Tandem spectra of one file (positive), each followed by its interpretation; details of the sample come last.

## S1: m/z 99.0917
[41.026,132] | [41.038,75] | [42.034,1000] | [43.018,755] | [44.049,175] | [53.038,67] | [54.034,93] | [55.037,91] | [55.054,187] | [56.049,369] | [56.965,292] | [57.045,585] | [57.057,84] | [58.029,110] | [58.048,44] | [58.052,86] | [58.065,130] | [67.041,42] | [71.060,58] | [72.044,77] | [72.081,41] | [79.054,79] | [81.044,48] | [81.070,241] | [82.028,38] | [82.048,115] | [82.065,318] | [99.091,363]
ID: Ion formula C5H11N2+; adduct and structure open. RT = 915 s Energy setting: 35.
Peak assignments: 99.091: precursor | 82.065: C5H8N+ (NH3 lost) | 72.081: C4H10N+ (HCN lost) | 71.060: C3H7N2+ (C2H4 lost) | 58.065: C3H8N+ (C2H3N lost) | 57.045: C2H5N2+ (C3H6 lost) | 56.049: C3H6N+ (C2H5N lost) | 55.054: C4H7+ (CH4N2 lost) | 54.034: C3H4N+ (C2H7N lost) | 53.038: C4H5+ (CH6N2 lost) | 44.049: C2H6N+ (C3H5N lost) | 42.034: C2H4N+ (C3H7N lost) | 41.038: C3H5+ (C2H6N2 lost)

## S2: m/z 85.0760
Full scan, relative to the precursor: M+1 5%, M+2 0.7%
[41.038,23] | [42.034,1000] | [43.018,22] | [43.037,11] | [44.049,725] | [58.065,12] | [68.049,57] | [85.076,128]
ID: Ion formula C4H9N2+; adduct and structure open. RT = 914 s Energy setting: 35.
Peak assignments: 85.076: precursor | 68.049: C4H6N+ (NH3 lost) | 44.049: C2H6N+ (C2H3N lost) | 42.034: C2H4N+ (C2H5N lost)

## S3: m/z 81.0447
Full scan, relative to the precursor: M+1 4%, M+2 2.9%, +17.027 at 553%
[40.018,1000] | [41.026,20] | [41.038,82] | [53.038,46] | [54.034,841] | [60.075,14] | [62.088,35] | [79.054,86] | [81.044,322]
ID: Ion formula C4H5N2+; adduct and structure open. RT = 916 s Energy setting: 35.
Peak assignments: 81.044: precursor | 54.034: C3H4N+ (HCN lost) | 41.038: C3H5+ (CN2 lost) | 40.018: C2H2N+ (C2H3N lost)

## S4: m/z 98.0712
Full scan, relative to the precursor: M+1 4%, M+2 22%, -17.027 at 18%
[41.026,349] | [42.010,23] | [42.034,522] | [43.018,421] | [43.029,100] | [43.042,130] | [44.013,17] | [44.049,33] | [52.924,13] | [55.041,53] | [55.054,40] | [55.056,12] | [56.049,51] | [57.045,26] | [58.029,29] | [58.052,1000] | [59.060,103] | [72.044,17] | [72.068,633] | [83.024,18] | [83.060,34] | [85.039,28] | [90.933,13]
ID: Ion formula C4H8N3+; adduct and structure open. RT = 916 s Energy setting: 35.
Peak assignments: 59.060: C2H7N2+ (C2HN lost) | 56.049: C3H6N+ (CH2N2 lost) | 42.034: C2H4N+ (C2H4N2 lost)

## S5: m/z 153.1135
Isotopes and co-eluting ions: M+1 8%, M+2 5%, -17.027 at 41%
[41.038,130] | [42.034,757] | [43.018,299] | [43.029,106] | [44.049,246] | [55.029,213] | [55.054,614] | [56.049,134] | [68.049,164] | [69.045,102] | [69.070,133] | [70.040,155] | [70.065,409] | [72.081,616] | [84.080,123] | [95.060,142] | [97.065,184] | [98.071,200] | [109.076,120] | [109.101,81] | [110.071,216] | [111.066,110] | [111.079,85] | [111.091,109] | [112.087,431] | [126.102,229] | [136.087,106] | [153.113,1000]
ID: Ion formula C7H13N4+; adduct and structure open. RT = 915 s Energy setting: 35.
Peak assignments: 153.113: precursor | 136.087: C7H10N3+ (NH3 lost) | 126.102: C6H12N3+ (HCN lost) | 112.087: C5H10N3+ (C2H3N lost) | 111.091: C6H11N2+ (CH2N2 lost) | 111.066: C4H7N4+ (C3H6 lost) | 110.071: C5H8N3+ (C2H5N lost) | 109.076: C6H9N2+ (CH4N2 lost) | 98.071: C4H8N3+ (C3H5N lost) | 95.060: C5H7N2+ (C2H6N2 lost) | 84.080: C5H10N+ (C2H3N3 lost) | 72.081: C4H10N+ (C3H3N3 lost) | 70.065: C4H8N+ (C3H5N3 lost) | 69.070: C5H9+ (C2H4N4 lost) | 69.045: C3H5N2+ (C4H8N2 lost) | 68.049: C4H6N+ (C3H7N3 lost) | 56.049: C3H6N+ (C4H7N3 lost) | 55.054: C4H7+ (C3H6N4 lost) | 55.029: C2H3N2+ (C5H10N2 lost) | 44.049: C2H6N+ | 42.034: C2H4N+ | 41.038: C3H5+

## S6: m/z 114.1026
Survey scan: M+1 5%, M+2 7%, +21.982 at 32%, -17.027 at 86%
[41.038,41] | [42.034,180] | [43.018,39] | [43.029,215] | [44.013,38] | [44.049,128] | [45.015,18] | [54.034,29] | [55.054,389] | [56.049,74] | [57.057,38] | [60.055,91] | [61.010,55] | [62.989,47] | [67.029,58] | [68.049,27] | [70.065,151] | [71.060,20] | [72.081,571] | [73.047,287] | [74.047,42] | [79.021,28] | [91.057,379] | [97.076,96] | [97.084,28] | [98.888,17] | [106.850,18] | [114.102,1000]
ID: Ion formula C5H12N3+; adduct and structure open. RT = 915 s Energy setting: 35.
Chance of each structure for C5H11N3 [M+H]+: 4,5-dimethyl-4,5-dihydro-1H-imidazol-2-amine, CC1N=C(N)NC1C 45% | something else 55%
Peak assignments: 114.102: precursor | 97.076: C5H9N2+ (NH3 lost) | 72.081: C4H10N+ (CH2N2 lost) | 70.065: C4H8N+ (CH4N2 lost) | 68.049: C4H6N+ (CH6N2 lost) | 56.049: C3H6N+ (C2H6N2 lost) | 55.054: C4H7+ (CH5N3 lost) | 54.034: C3H4N+ (C2H8N2 lost) | 44.049: C2H6N+ (C3H6N2 lost) | 42.034: C2H4N+ (C3H8N2 lost) | 41.038: C3H5+ (C2H7N3 lost)

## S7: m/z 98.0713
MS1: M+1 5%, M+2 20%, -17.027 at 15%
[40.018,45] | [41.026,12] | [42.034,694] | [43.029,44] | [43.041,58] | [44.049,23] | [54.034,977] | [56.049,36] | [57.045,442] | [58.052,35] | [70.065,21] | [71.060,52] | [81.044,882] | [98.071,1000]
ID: Ion formula C4H8N3+; adduct and structure open. RT = 915 s Energy setting: 35.
Peak assignments: 98.071: precursor | 81.044: C4H5N2+ (NH3 lost) | 71.060: C3H7N2+ (HCN lost) | 57.045: C2H5N2+ (C2H3N lost) | 54.034: C3H4N+ (CH4N2 lost) | 42.034: C2H4N+ (C2H4N2 lost) | 40.018: C2H2N+ (C2H6N2 lost)

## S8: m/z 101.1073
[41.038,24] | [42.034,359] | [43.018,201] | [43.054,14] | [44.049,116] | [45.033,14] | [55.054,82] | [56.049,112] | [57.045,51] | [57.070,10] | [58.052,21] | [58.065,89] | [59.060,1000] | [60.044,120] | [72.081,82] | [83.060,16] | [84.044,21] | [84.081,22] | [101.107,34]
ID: Ion C5H13N2+, likely [M+H]+ of C5H12N2; structure open. RT = 916 s Energy setting: 35.
Peak assignments: 101.107: precursor | 72.081: C4H10N+ (CH3N lost) | 59.060: C2H7N2+ (C3H6 lost) | 58.065: C3H8N+ (C2H5N lost) | 57.045: C2H5N2+ (C3H8 lost) | 56.049: C3H6N+ (C2H7N lost) | 55.054: C4H7+ (CH6N2 lost) | 44.049: C2H6N+ (C3H7N lost) | 42.034: C2H4N+ (C3H9N lost)

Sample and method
Source: Homo sapiens
Mass spectrometer: Thermo Orbitrap Fusion Lumos Tribrid
Sample: material: CAR-T cells; method: HILIC positive mode; health: leukemia, short-term responder to CD19 CAR T therapy; treatment: untreated control; outcome: Short term responders
Study: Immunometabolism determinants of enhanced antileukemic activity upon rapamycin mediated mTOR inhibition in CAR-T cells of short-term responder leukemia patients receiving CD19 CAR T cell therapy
